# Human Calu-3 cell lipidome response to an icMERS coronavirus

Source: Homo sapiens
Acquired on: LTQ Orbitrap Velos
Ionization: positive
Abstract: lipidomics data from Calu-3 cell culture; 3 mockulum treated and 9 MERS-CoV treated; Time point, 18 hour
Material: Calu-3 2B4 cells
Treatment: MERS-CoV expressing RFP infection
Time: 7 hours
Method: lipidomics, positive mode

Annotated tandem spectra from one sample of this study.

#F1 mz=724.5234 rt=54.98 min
- HIGH: 361.273 [C23H37O3+]	364.261 [C18H39NO4P+]
- MID: 93.070 [C7H9+]	95.085 [C7H11+]	105.070 [C8H9+]	107.085 [C8H11+]	109.101 [C8H13+]	119.085 [C9H11+]	121.101 [C9H13+]	129.054 [C6H9O3+]	131.085 [C10H11+]	133.101 [C10H13+]	135.117 [C10H15+]	147.117 [C11H15+]	161.132 [C12H17+]	203.179 [C15H23+]	266.284 [C18H36N+]
- LOW: 97.064	117.070	123.117	145.101 [C11H13+]	149.132	159.117 [C12H15+]	171.117	173.132	187.148	269.226 [C20H29+]	335.258 [C21H35O3+]
Call: The ion is C41H75NO7P+. Confidence 1.00.

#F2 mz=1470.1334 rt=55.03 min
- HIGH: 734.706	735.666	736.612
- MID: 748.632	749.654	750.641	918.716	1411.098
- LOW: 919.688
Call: Unassigned.

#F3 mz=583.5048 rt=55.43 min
- HIGH: 93.069 [C7H9+]	95.085 [C7H11+]	97.064 [C6H9O+]	109.101 [C8H13+]	121.101 [C9H13+]	279.268 [C19H35O+]
- MID: 91.054 [C7H7+]	97.101 [C7H13+]	105.070 [C8H9+]	107.085 [C8H11+]	117.070 [C9H9+]	119.085 [C9H11+]	123.117 [C9H15+]	131.085 [C10H11+]	133.101 [C10H13+]	135.117 [C10H15+]	145.101 [C11H13+]	147.117 [C11H15+]	149.133 [C11H17+]	171.117 [C13H15+]	203.178 [C15H23+]	285.222 [C20H29O+]	565.494	583.508 [precursor]
- LOW: 129.070 [C10H9+]	161.132 [C12H17+]	175.148 [C13H19+]	185.132 [C14H17+]
Call: Best ion formula, uncertain: C39H67O3+. Confidence 0.51.

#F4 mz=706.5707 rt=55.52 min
- HIGH: 184.073 [C5H15NO4P+]	266.284 [C18H36N+]
- LOW: 267.288
Call: Lipid: PC O-31:0 (C39H80NO7P, [M+H]+).

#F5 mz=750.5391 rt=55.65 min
- HIGH: 387.289 [C25H39O3+]
- MID: 91.054 [C7H7+]	93.069 [C7H9+]	95.085 [C7H11+]	119.085 [C9H11+]	121.101 [C9H13+]	133.101 [C10H13+]	266.284 [C18H36N+]	361.273 [C23H37O3+]	364.261 [C18H39NO4P+]	390.276 [C20H41NO4P+]
- LOW: 105.070 [C8H9+]	107.085 [C8H11+]	109.101	131.085 [C10H11+]	135.117	145.101	147.117	203.179 [C15H23+]	292.299
Call: The ion is C43H77NO7P+. Confidence 1.00.

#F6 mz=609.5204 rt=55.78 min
- HIGH: 93.069 [C7H9+]	95.085 [C7H11+]	107.085 [C8H11+]	109.101 [C8H13+]	121.101 [C9H13+]	135.117 [C10H15+]	279.268 [C19H35O+]	609.523 [precursor]
- MID: 91.054 [C7H7+]	97.064 [C6H9O+]	97.101 [C7H13+]	105.070 [C8H9+]	117.070 [C9H9+]	119.085 [C9H11+]	123.080 [C8H11O+]	123.117 [C9H15+]	131.085 [C10H11+]	133.101 [C10H13+]	145.101 [C11H13+]	147.117 [C11H15+]	149.132 [C11H17+]	159.116 [C12H15+]	161.133 [C12H17+]	171.116 [C13H15+]	203.179 [C15H23+]	285.221 [C20H29O+]	591.512 [C41H67O2+ (loss of H2O)]
- LOW: 201.163 [C15H21+]
Call: Formula C41H68O3 ([M+H]+), rings plus double bonds: 8. No structure assigned.

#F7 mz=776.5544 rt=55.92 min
- HIGH: 91.054 [C7H7+]	93.070 [C7H9+]	95.085 [C7H11+]	105.070 [C8H9+]	107.085 [C8H11+]	119.085 [C9H11+]	292.300 [C20H38N+]	387.289 [C25H39O3+]	390.277 [C20H41NO4P+]
- MID: 109.101 [C8H13+]	117.070 [C9H9+]	121.101 [C9H13+]	129.070 [C10H9+]	131.085 [C10H11+]	133.101 [C10H13+]	135.117 [C10H15+]	143.085 [C11H11+]	145.101 [C11H13+]	147.117 [C11H15+]	149.132 [C11H17+]	157.101 [C12H13+]	159.117 [C12H15+]	161.132 [C12H17+]	173.133 [C13H17+]	184.073 [C5H15NO4P+]	310.310 [C20H40NO+]	388.292
- LOW: 171.117 [C13H15+]
Call: The ion is C45H79NO7P+. Confidence 1.00.

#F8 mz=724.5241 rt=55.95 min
- HIGH: 361.273 [C23H37O3+]	364.261 [C18H39NO4P+]
- MID: 93.070 [C7H9+]	95.085 [C7H11+]	105.070 [C8H9+]	107.085 [C8H11+]	119.085 [C9H11+]	121.101 [C9H13+]	129.054 [C6H9O3+]	131.085 [C10H11+]	133.101 [C10H13+]	146.982	147.117 [C11H15+]	203.179 [C15H23+]	266.284 [C18H36N+]	269.226 [C20H29+]
- LOW: 109.101 [C8H13+]	117.070 [C9H9+]	135.117	145.101	157.101 [C12H13+]	161.132	171.117 [C13H15+]	175.148	185.132
Call: The ion is C41H75NO7P+. Likely class: Glycerophospholipids. Confidence 1.00.

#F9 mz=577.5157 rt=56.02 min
- HIGH: 95.085 [C7H11+]	577.518 [precursor]
- MID: 97.101 [C7H13+]	109.101 [C8H13+]	111.117 [C8H15+]	121.101 [C9H13+]	123.117 [C9H15+]	135.117 [C10H15+]	137.132 [C10H17+]	149.132 [C11H17+]	239.237 [C16H31O+]	247.242 [C18H31+]	265.252 [C18H33O+]
- LOW: 93.070 [C7H9+]	107.085 [C8H11+]	125.133 [C9H17+]	151.148 [C11H19+]	153.127 [C10H17O+]	163.148 [C12H19+]	165.164 [C12H21+]	177.163 [C13H21+]	179.180	221.226 [C16H29+]
Call: The ion is C37H69O4+. Confidence 1.00.

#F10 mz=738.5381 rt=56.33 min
- HIGH: 280.300 [C19H38N+]	361.273 [C23H37O3+]	378.277 [C19H41NO4P+]
- MID: 91.054 [C7H7+]	93.070 [C7H9+]	95.085 [C7H11+]	105.070 [C8H9+]	107.085 [C8H11+]	109.101 [C8H13+]	117.070 [C9H9+]	119.085 [C9H11+]	121.101 [C9H13+]	129.054 [C6H9O3+]	131.085 [C10H11+]	133.101 [C10H13+]	135.117 [C10H15+]	145.101 [C11H13+]	147.117 [C11H15+]	157.101 [C12H13+]	161.132 [C12H17+]	171.117 [C13H15+]	175.148 [C13H19+]	185.132 [C14H17+]	203.179 [C15H23+]	269.226 [C20H29+]
- LOW: 97.065 [C6H9O+]	159.117 [C12H15+]	389.304 [C25H41O3+]
Call: The ion is C42H77NO7P+. Likely class: Glycerophospholipids. Confidence 1.00.

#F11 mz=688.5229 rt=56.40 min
- HIGH: 325.273 [C20H37O3+]	339.289 [C21H39O3+]
- MID: 266.284 [C18H36N+]	311.258 [C19H35O3+]	350.245 [C17H37NO4P+]	364.261 [C18H39NO4P+]
- LOW: 121.101	135.117
Call: C38H75NO7P+; most likely C38H74NO7P as [M+H]+. No structure assigned. Confidence 1.00.

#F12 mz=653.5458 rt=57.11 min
- HIGH: 91.054 [C7H7+]	93.069 [C7H9+]	95.085 [C7H11+]	97.101 [C7H13+]	105.070 [C8H9+]	107.085 [C8H11+]	109.101 [C8H13+]	117.070 [C9H9+]	119.085 [C9H11+]	121.101 [C9H13+]	123.117 [C9H15+]	131.085 [C10H11+]	133.101 [C10H13+]	145.101 [C11H13+]	159.117 [C12H15+]	653.549 [precursor]
- MID: 111.117 [C8H15+]	129.070 [C10H9+]	135.117 [C10H15+]	137.132 [C10H17+]	143.085 [C11H11+]	147.117 [C11H15+]	157.101 [C12H13+]	161.132 [C12H17+]	173.132 [C13H17+]	201.163 [C15H21+]	267.268 [C18H35O+]	367.320 [C23H43O3+]
Call: The ion is C43H73O4+. Confidence 0.98.

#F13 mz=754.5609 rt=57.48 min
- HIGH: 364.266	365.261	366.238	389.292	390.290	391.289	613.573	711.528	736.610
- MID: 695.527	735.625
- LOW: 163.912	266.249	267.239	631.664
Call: Not annotated.

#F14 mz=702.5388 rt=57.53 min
- HIGH: 339.289 [C21H39O3+]
- MID: 266.284 [C18H36N+]	313.274 [C19H37O3+]	340.293	364.261 [C18H39NO4P+]
- LOW: 95.085	109.101	184.073	265.253	314.277	390.277
Call: C39H77NO7P+; most likely C39H76NO7P as [M+H]+. No structure assigned. Confidence 0.96.

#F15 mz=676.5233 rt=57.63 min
- HIGH: 313.273 [C19H37O3+]
- MID: 257.247 [C16H33O2+]	266.284 [C18H36N+]	285.242 [C17H33O3+]	364.261 [C18H39NO4P+]
Call: C37H75NO7P+; most likely C37H74NO7P as [M+H]+. No structure assigned. Confidence 0.99.

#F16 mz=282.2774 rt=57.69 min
- HIGH: 95.085 [C7H11+ (loss of C11H25NO)]	97.101 [C7H13+ (loss of C11H23NO)]	111.117 [C8H15+ (loss of C10H21NO)]	114.091 [C6H12NO+ (loss of C12H24)]	135.117 [C10H15+ (loss of C8H21NO)]	149.132 [C11H17+ (loss of C7H19NO)]	247.242 [C18H31+ (loss of H2O + NH3)]	265.252 [C18H33O+ (loss of NH3)]	282.279 [precursor]
- MID: 93.069 [C7H9+ (loss of C11H27NO)]	97.064 [C6H9O+ (loss of C12H27N)]	100.075 [C5H10NO+ (loss of C13H26)]	107.085 [C8H11+ (loss of C10H25NO)]	109.101 [C8H13+ (loss of C10H23NO)]	111.080 [C7H11O+ (loss of C11H25N)]	121.101 [C9H13+ (loss of C9H23NO)]	123.117 [C9H15+ (loss of C9H21NO)]	125.096 [C8H13O+ (loss of C10H23N)]	125.132 [C9H17+ (loss of C9H19NO)]	128.107 [C7H14NO+ (loss of C11H22)]	139.112 [C9H15O+ (loss of C9H21N)]	142.122 [C8H16NO+ (loss of C10H20)]	153.127 [C10H17O+ (loss of C8H19N)]	156.138 [C9H18NO+ (loss of C9H18)]	163.148	167.143 [C11H19O+ (loss of C7H17N)]	177.163	191.179
Call: Lipid FA 18:1 amide (C18H35NO, [M+H]+), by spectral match.

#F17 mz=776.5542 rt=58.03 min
- HIGH: 184.073 [C5H15NO4P+]	385.273 [C25H37O3+]
- MID: 91.054 [C7H7+]	93.069 [C7H9+]	105.070 [C8H9+]	119.085 [C9H11+]	131.085 [C10H11+]	185.077	186.077	294.315 [C20H40N+]	392.292 [C20H43NO4P+]
- LOW: 95.085 [C7H11+]	107.085 [C8H11+]	117.070	121.101	133.101 [C10H13+]	145.101 [C11H13+]	147.117
Call: The ion is C45H79NO7P+. Confidence 1.00.

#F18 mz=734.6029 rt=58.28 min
- HIGH: 184.073 [C5H15NO4P+]	294.315 [C20H40N+]
- MID: 295.319
- LOW: 125.000	185.077
Call: Level 3: PC O-33:0 | C41H84NO7P | [M+H]+.

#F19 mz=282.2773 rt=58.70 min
- HIGH: 95.085 [C7H11+ (loss of C11H25NO)]	97.101 [C7H13+ (loss of C11H23NO)]	100.075 [C5H10NO+ (loss of C13H26)]	109.101 [C8H13+ (loss of C10H23NO)]	111.117 [C8H15+ (loss of C10H21NO)]	114.091 [C6H12NO+ (loss of C12H24)]	121.101 [C9H13+ (loss of C9H23NO)]	125.096 [C8H13O+ (loss of C10H23N)]	128.107 [C7H14NO+ (loss of C11H22)]	135.117 [C10H15+ (loss of C8H21NO)]	149.132 [C11H17+ (loss of C7H19NO)]	163.148	247.242 [C18H31+ (loss of H2O + NH3)]	265.253 [C18H33O+ (loss of NH3)]	282.279 [precursor]
- MID: 93.070 [C7H9+ (loss of C11H27NO)]	97.065 [C6H9O+ (loss of C12H27N)]	107.085 [C8H11+ (loss of C10H25NO)]	111.080 [C7H11O+ (loss of C11H25N)]	123.117 [C9H15+ (loss of C9H21NO)]	125.132 [C9H17+ (loss of C9H19NO)]	139.112 [C9H15O+ (loss of C9H21N)]	142.123 [C8H16NO+ (loss of C10H20)]	153.127 [C10H17O+ (loss of C8H19N)]	156.138 [C9H18NO+ (loss of C9H18)]	170.154 [C10H20NO+ (loss of C8H16)]	177.164	191.179
Call: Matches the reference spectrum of FA 18:1 amide: C18H35NO, ion [M+H]+.

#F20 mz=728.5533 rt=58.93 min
- HIGH: 337.274 [C21H37O3+]	339.289 [C21H39O3+]	365.305 [C23H41O3+]
- MID: 95.085 [C7H11+]	109.101 [C8H13+]	266.284 [C18H36N+]	273.258 [C20H33+]	294.315 [C20H40N+]	364.261 [C18H39NO4P+]	390.277 [C20H41NO4P+]	392.292 [C20H43NO4P+]
- LOW: 97.101	121.101 [C9H13+]	123.117 [C9H15+]	129.055 [C6H9O3+]	133.101	135.117	161.132 [C12H17+]	245.226 [C18H29+]
Call: C41H79NO7P+; most likely C41H78NO7P as [M+H]+. No structure assigned. Confidence 1.00.

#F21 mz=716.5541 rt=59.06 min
- HIGH: 339.289 [C21H39O3+]	353.304 [C22H41O3+]
- MID: 280.300 [C19H38N+]	325.273 [C20H37O3+]	378.276 [C19H41NO4P+]
- LOW: 95.085	121.101	265.252	364.261 [C18H39NO4P+]
Call: C40H79NO7P+; most likely C40H78NO7P as [M+H]+. No structure assigned. Likely class: Glycerophospholipids. Confidence 1.00.

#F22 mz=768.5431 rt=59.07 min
- HIGH: 120.966	164.008 [C2H8NNaO4P+]	605.550 [C39H73O4+ (loss of C2H7NNaO4P)]	627.531 [C39H72NaO4+ (loss of C2H8NO4P)]
- MID: 146.982 [C2H5NaO4P+]	184.073	441.237 [C21H39NaO6P+]	563.539 [C37H71O3+]	709.513	725.508 [C39H75NaO8P+ (loss of C2H5N)]
- LOW: 145.998 [C2H6NNaO3P+]	265.252 [C18H33O+]	443.253	585.523	606.553	628.537	645.542 [C39H74NaO5+ (loss of C2H6NO3P)]	686.439	768.552 [precursor]
Call: The ion is C41H80NNaO8P+. Confidence 0.97.
